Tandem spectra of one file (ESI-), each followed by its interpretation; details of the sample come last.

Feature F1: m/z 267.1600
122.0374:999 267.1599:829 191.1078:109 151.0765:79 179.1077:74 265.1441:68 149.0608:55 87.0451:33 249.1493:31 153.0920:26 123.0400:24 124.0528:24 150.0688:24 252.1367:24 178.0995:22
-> Ion formula C15H23O4-; adduct and structure open. Estimated probability 1.00. CE 27.5.
Peak formulas, by exact mass: 122.0374 C7H6O2-•; 149.0608 C9H9O2-; 151.0765 C9H11O2-; 179.1077 C11H15O2- (loss of C4H8O2); 191.1078 C12H15O2- (loss of C3H8O2); 267.1599 C15H23O4- (precursor)

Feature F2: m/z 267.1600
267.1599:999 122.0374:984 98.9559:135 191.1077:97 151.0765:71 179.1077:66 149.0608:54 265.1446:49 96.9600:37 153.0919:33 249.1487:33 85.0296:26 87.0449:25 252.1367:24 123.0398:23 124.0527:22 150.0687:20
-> Ion formula C15H23O4-; adduct and structure open. Estimated probability 1.00. CE 27.5.
Peak formulas, by exact mass: 122.0374 C7H6O2-•; 149.0608 C9H9O2-; 151.0765 C9H11O2-; 179.1077 C11H15O2- (loss of C4H8O2); 191.1077 C12H15O2- (loss of C3H8O2); 267.1599 C15H23O4- (precursor)

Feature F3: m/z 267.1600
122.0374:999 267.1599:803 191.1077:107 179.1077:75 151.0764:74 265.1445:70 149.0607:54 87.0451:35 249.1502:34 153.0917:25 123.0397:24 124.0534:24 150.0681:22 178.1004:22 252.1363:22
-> Ion formula C15H23O4-; adduct and structure open. Estimated probability 1.00. CE 27.5.
Peak formulas, by exact mass: 122.0374 C7H6O2-•; 149.0607 C9H9O2-; 151.0764 C9H11O2-; 179.1077 C11H15O2- (loss of C4H8O2); 191.1077 C12H15O2- (loss of C3H8O2); 267.1599 C15H23O4- (precursor)

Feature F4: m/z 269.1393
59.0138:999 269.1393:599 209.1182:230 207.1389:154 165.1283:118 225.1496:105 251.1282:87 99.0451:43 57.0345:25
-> Ion formula C14H21O5-; adduct and structure open. Estimated probability 1.00. CE 27.5.
Peak formulas, by exact mass: 59.0138 C2H3O2-; 99.0451 C5H7O2-; 165.1283 C11H17O-; 207.1389 C13H19O2- (loss of CH2O3); 209.1182 C12H17O3- (loss of C2H4O2); 225.1496 C13H21O3- (loss of CO2); 269.1393 C14H21O5- (precursor)

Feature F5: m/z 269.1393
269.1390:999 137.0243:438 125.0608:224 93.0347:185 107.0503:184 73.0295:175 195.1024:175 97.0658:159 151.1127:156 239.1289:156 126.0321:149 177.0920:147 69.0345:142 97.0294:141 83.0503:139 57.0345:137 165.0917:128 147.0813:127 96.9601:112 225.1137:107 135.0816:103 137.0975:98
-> Ion formula C14H21O5-; adduct and structure open. Estimated probability 0.96. CE 27.5.
Peak formulas, by exact mass: 57.0345 C3H5O-; 69.0345 C4H5O-; 73.0295 C3H5O2-; 83.0503 C5H7O-; 93.0347 C6H5O-; 97.0294 C5H5O2-; 97.0658 C6H9O-; 107.0503 C7H7O-; 125.0608 C7H9O2-; 126.0321 C6H6O3-•; 135.0816 C9H11O-; 137.0243 C7H5O3-; 137.0975 C9H13O-; 147.0813 C10H11O-; 151.1127 C10H15O-; 165.0917 C10H13O2-; 177.0920 C11H13O2- (loss of C3H8O3); 195.1024 C11H15O3- (loss of C3H6O2); 225.1137 C12H17O4- (loss of C2H4O); 239.1289 C13H19O4- (loss of CH2O); 269.1390 C14H21O5- (precursor)

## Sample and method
Source given for the study: Helianthus annuus
Instrument: Q Exactive
Study: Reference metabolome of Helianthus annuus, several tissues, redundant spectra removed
